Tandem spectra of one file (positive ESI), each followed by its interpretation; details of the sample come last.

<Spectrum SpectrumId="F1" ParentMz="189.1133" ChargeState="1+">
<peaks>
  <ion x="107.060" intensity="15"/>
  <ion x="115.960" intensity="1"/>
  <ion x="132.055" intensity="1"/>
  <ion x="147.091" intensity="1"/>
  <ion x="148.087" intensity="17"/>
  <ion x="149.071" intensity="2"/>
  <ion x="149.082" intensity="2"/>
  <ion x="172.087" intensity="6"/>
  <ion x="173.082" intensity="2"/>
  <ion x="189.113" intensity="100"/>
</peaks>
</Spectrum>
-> Ion formula C10H13N4+; adduct and structure open. Possibly formed in the source. (p = 0.99). tR 830 s.

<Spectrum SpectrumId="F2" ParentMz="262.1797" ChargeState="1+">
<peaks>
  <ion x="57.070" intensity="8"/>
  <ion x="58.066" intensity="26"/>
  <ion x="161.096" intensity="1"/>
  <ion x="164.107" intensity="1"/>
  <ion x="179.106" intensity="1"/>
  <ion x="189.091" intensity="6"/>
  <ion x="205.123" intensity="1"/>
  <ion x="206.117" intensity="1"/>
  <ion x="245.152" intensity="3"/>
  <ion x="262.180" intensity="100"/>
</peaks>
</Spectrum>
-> Ion formula C16H24NO2+; adduct and structure open. (p = 1.00). tR 829 s.

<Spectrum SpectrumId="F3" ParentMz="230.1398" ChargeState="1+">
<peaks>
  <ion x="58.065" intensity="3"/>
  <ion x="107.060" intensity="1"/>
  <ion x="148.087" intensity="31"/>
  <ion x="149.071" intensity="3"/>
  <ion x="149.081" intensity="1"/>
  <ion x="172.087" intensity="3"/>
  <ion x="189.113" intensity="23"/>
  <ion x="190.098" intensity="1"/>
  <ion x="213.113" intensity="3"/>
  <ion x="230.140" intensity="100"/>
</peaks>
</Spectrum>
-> Ion formula C12H16N5+; adduct and structure open. (p = 1.00). tR 830 s.

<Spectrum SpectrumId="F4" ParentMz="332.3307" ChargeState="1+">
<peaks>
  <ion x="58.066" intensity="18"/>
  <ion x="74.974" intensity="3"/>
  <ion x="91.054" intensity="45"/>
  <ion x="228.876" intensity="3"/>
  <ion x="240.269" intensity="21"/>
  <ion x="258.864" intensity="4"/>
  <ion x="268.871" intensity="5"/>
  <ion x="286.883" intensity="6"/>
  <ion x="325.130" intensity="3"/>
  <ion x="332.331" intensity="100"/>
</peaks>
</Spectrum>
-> Benzyl-dimethyl-tetradecylammonium, CCCCCCCCCCCCCC[N+](C)(C)Cc1ccccc1 or a close isomer (C23H42N, [M]+). (p = 0.96). tR 832 s.
Ranked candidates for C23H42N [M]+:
  0.43 Benzyl-dimethyl-tetradecylammonium, CCCCCCCCCCCCCC[N+](C)(C)Cc1ccccc1
  0.57 not listed

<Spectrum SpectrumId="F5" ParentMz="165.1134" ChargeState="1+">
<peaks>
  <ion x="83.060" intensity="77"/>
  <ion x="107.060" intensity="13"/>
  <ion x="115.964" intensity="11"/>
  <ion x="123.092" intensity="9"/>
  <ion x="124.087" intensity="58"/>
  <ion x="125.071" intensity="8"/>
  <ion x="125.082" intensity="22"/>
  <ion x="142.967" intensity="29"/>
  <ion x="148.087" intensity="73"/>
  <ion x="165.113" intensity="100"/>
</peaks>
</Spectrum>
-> Ion formula C8H13N4+; adduct and structure open. (p = 1.00). tR 828 s.

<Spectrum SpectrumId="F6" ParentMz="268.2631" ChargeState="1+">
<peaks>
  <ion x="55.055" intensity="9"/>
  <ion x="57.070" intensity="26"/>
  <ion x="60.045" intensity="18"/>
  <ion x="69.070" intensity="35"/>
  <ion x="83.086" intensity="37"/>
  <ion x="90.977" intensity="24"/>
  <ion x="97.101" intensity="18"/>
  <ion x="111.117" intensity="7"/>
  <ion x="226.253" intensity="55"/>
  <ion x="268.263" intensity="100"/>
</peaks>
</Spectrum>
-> Fragments: 226.253 C15H32N+, 83.086 C6H11+. Ion formula C17H34NO+; adduct and structure open. (p = 1.00). tR 831 s.

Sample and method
Instrument: Q Exactive
Study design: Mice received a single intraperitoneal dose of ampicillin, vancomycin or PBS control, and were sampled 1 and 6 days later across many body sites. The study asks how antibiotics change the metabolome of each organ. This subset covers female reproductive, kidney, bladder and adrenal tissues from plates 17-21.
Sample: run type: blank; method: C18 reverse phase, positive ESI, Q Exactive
Project: ABX 3D Mouse Plates 17-21
Keywords: Antibiotics, mouse models
